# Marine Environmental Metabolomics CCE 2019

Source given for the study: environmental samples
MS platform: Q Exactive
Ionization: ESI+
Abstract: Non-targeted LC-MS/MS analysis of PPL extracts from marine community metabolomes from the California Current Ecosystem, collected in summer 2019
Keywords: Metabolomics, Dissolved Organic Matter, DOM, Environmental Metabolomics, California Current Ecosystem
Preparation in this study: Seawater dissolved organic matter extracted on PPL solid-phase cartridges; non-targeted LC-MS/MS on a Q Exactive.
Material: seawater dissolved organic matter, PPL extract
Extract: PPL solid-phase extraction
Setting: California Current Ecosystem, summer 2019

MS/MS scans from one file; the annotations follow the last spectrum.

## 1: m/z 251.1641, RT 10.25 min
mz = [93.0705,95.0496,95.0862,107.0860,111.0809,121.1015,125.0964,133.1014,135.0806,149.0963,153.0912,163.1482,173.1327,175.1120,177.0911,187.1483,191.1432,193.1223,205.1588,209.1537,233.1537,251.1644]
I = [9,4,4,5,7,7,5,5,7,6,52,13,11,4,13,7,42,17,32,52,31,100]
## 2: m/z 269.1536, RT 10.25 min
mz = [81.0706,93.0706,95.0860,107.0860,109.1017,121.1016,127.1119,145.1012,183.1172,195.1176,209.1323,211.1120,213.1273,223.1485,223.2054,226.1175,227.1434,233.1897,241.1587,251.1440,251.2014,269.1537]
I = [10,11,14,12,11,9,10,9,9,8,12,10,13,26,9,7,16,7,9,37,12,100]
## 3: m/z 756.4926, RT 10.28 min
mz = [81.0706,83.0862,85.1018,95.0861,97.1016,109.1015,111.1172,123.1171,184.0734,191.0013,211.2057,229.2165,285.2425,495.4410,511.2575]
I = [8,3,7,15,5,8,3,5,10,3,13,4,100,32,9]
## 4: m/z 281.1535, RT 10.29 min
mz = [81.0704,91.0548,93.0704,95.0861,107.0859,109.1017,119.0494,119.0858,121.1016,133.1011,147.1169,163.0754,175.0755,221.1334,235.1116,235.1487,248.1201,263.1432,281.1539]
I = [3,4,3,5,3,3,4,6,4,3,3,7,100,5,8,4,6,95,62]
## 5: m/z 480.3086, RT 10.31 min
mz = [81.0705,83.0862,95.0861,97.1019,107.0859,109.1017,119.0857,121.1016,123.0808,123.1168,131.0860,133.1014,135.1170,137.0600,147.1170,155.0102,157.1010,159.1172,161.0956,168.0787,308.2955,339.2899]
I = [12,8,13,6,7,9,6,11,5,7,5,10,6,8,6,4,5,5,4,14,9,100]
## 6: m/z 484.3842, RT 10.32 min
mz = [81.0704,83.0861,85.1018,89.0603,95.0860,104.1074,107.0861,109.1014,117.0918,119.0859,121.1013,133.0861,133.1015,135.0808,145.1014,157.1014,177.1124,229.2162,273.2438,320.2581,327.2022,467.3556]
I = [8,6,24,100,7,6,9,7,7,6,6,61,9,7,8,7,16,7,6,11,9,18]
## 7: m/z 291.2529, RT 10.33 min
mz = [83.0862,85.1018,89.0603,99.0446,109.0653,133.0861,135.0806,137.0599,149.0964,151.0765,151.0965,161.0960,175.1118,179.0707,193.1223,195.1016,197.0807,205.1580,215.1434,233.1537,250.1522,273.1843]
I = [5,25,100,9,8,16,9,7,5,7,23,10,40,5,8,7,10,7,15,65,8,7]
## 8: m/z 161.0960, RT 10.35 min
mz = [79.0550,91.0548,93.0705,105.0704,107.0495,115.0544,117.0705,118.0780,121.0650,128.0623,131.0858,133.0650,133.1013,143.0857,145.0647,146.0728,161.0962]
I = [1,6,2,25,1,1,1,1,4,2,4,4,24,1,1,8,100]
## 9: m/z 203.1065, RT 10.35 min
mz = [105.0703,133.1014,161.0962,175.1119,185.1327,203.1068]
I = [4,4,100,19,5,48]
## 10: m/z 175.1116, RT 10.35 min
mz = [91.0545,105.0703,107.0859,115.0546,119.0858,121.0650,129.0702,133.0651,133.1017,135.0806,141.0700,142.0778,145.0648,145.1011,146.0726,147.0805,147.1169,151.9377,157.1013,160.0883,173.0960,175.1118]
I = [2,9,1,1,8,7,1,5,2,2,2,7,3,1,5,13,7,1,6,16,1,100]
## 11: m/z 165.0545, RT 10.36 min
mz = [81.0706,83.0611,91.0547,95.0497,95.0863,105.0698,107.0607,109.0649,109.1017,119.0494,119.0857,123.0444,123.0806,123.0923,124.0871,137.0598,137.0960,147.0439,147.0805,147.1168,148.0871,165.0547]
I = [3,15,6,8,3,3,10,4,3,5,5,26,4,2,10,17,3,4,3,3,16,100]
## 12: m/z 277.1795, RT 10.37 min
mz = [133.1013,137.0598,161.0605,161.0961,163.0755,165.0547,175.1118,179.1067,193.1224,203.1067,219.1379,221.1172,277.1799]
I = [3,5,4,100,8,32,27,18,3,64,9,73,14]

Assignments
1 (251.1641): Composition C15H23O3+; not identified further.
Fragment ions: 251.1644 precursor; 233.1537 C15H21O2+ loss of H2O; 209.1537 C13H21O2+ loss of C2H2O; 205.1588 C14H21O+ loss of CH2O2; 193.1223 C12H17O2+ loss of C3H6O; 191.1432 C13H19O+ loss of C2H4O2; 187.1483 C14H19+ loss of CH2O2 + H2O; 177.0911 C11H13O2+ loss of C4H10O; 175.1120 C12H15O+ loss of C3H8O2; 173.1327 C13H17+ loss of C2H6O3; 163.1482 C12H19+ loss of C3H4O3; 153.0912 C9H13O2+ loss of C6H10O; 149.0963 C10H13O+; 135.0806 C9H11O+; 133.1014 C10H13+; 125.0964 C8H13O+; 121.1015 C9H13+; 111.0809 C7H11O+; 107.0860 C8H11+; 95.0862 C7H11+; 95.0496 C6H7O+; 93.0705 C7H9+
2 (269.1536): Composition C18H21O2+; not identified further. Estimated probability 0.99.
Fragment ions: 269.1537 precursor; 251.1440 C18H19O+ loss of H2O; 241.1587 C17H21O+ loss of CO; 227.1434 C16H19O+ loss of C2H2O; 223.1485 C17H19+ loss of CH2O2; 213.1273 C15H17O+ loss of C3H4O; 211.1120 C15H15O+ loss of C3H6O; 209.1323 C16H17+ loss of C2H4O2; 195.1176 C15H15+ loss of C3H6O2; 183.1172 C14H15+ loss of C4H6O2; 145.1012 C11H13+; 127.1119 C8H15O+; 121.1016 C9H13+; 109.1017 C8H13+; 107.0860 C8H11+; 95.0860 C7H11+; 93.0706 C7H9+; 81.0706 C6H9+
3 (756.4926): SQDG 14:0_14:0, C37H70O12S, [M+NH4]+; sulfoquinovosyldiacylglycerol by its class-specific fragments.
Fragment ions: 511.2575 C23H43O10S+; 229.2165 C14H29O2+; 211.2057 C14H27O+; 123.1171 C9H15+; 109.1015 C8H13+; 97.1016 C7H13+; 95.0861 C7H11+; 85.1018 C6H13+; 81.0706 C6H9+
4 (281.1535): Likely formula C19H20O2 ([M+H]+, ion C19H21O2+). Estimated probability 0.81.
Fragment ions: 281.1539 precursor; 263.1432 C19H19O+ loss of H2O; 235.1116 C17H15O+ loss of C2H6O; 221.1334 C17H17+ loss of C2H4O2; 175.0755 C11H11O2+; 163.0754 C10H11O2+; 119.0858 C9H11+; 119.0494 C8H7O+; 95.0861 C7H11+
5 (480.3086): [M+H]+ of LPE 18:1, C23H46NO7P (rule-based lipid annotation). Double-bond position and branching are not determined.
Fragment ions: 339.2899 C21H39O3+; 308.2955 C20H38NO+; 168.0787 C5H15NO3P+; 159.1172 C12H15+; 157.1010 C12H13+; 155.0102 C3H8O5P+; 147.1170 C11H15+; 137.0600 C8H9O2+; 135.1170 C10H15+; 133.1014 C10H13+; 131.0860 C10H11+; 123.1168 C9H15+; 123.0808 C8H11O+; 121.1016 C9H13+; 119.0857 C9H11+; 109.1017 C8H13+; 107.0859 C8H11+; 97.1019 C7H13+; 95.0861 C7H11+; 83.0862 C6H11+; 81.0705 C6H9+
6 (484.3842): Likely formula C24H50O8 ([M+NH4]+, ion C24H54NO8+). Class: Organooxygen compounds.
Fragment ions: 327.2022 C14H31O8+; 229.2162 C14H29O2+; 177.1124 C8H17O4+; 157.1014 C12H13+; 145.1014 C11H13+; 135.0808 C9H11O+; 133.1015 C10H13+; 133.0861 C6H13O3+; 121.1013 C9H13+; 119.0859 C9H11+; 117.0918 C6H13O2+; 109.1014 C8H13+; 107.0861 C8H11+; 95.0860 C7H11+; 89.0603 C4H9O2+; 85.1018 C6H13+; 83.0861 C6H11+; 81.0704 C6H9+
Possible structures for C24H50O8 [M+NH4]+ (probability): CCCCCCCCCCOCCOCCOCCOCCOCCOCCOCCO: 0.50; something else: 0.50
7 (291.2529): Likely formula C16H34O4 ([M+H]+, ion C16H35O4+). Class: Organooxygen compounds.
Fragment ions: 151.0965 C6H15O4+; 109.0653 C7H9O+; 99.0446 C5H7O2+; 85.1018 C6H13+; 83.0862 C6H11+
Possible structures for C16H34O4 [M+H]+ (probability): 2-[2-(2-decoxyethoxy)ethoxy]ethanol, CCCCCCCCCCOCCOCCOCCO: 0.27; 2-[2-[2-(8-methylnonoxy)ethoxy]ethoxy]ethanol, CC(C)CCCCCCCOCCOCCOCCO: 0.04; something else: 0.69
8 (161.0960): Level 3: related to the [M+H]+ ion of 4-Phenyl-3-buten-2-one, CC(=O)C=Cc1ccccc1, with +CH2 (+14.0157 Da). Ion C11H13O+, neutral C11H12O. Most simply one more CH2 (methylated form or homolog), position undetermined. Treat the relationship as a lead only. Co-elutes with 9, which gives this ion as a fragment: possibly formed in the source.
Fragment ions: 161.0962 precursor; 146.0728 C10H10O+•; 145.0647 C10H9O+ loss of CH4; 143.0857 C11H11+ loss of H2O; 133.1013 C10H13+ loss of CO; 131.0858 C10H11+ loss of CH2O; 121.0650 C8H9O+ loss of C3H4; 117.0705 C9H9+ loss of C2H4O; 115.0544 C9H7+ loss of C2H6O; 107.0495 C7H7O+ loss of C4H6; 105.0704 C8H9+ loss of C3H4O; 93.0705 C7H9+ loss of C4H4O; 91.0548 C7H7+ loss of C4H6O; 79.0550 C6H7+ loss of C5H6O
9 (203.1065): Composition C13H15O2+; not identified further. Estimated probability 1.00.
Fragment ions: 203.1068 precursor; 175.1119 C12H15O+ loss of CO; 161.0962 C11H13O+ loss of C2H2O; 133.1014 C10H13+ loss of C3H2O2; 105.0703 C8H9+ loss of C5H6O2
10 (175.1116): Composition C12H15O+; not identified further.
Fragment ions: 175.1118 precursor; 160.0883 C11H12O+•; 157.1013 C12H13+ loss of H2O; 147.1169 C11H15+ loss of CO; 147.0805 C10H11O+ loss of C2H4; 146.0726 C10H10O+•; 145.1011 C11H13+ loss of CH2O; 145.0648 C10H9O+ loss of C2H6; 142.0778 C11H10+•; 141.0700 C11H9+ loss of CH6O; 135.0806 C9H11O+ loss of C3H4; 133.1017 C10H13+ loss of C2H2O; 133.0651 C9H9O+ loss of C3H6; 129.0702 C10H9+ loss of C2H6O; 121.0650 C8H9O+ loss of C4H6; 119.0858 C9H11+ loss of C3H4O; 115.0546 C9H7+ loss of C3H8O; 107.0859 C8H11+ loss of C4H4O; 105.0703 C8H9+ loss of C4H6O; 91.0545 C7H7+ loss of C5H8O
11 (165.0545): Composition C9H9O3+; not identified further.
Fragment ions: 165.0547 precursor; 147.0439 C9H7O2+ loss of H2O; 137.0598 C8H9O2+ loss of CO; 123.0444 C7H7O2+ loss of C2H2O; 119.0494 C8H7O+ loss of CH2O2; 109.0649 C7H9O+ loss of C2O2; 95.0497 C6H7O+ loss of C3H2O2; 91.0547 C7H7+ loss of C2H2O3; 81.0706 C6H9+ loss of C3O3
12 (277.1795): Composition C17H25O3+; not identified further. Estimated probability 1.00.
Fragment ions: 277.1799 precursor; 221.1172 C13H17O3+ loss of C4H8; 219.1379 C14H19O2+ loss of C3H6O; 203.1067 C13H15O2+ loss of C4H10O; 179.1067 C11H15O2+ loss of C6H10O; 175.1118 C12H15O+; 165.0547 C9H9O3+; 163.0755 C10H11O2+; 161.0961 C11H13O+; 137.0598 C8H9O2+
Possible structures for C17H24O3 [M+H]+ (probability): CC(C)(C)C1=CC(=CC(=O)CO)C=C(C(C)(C)C)C1=O: 0.10; something else: 0.90
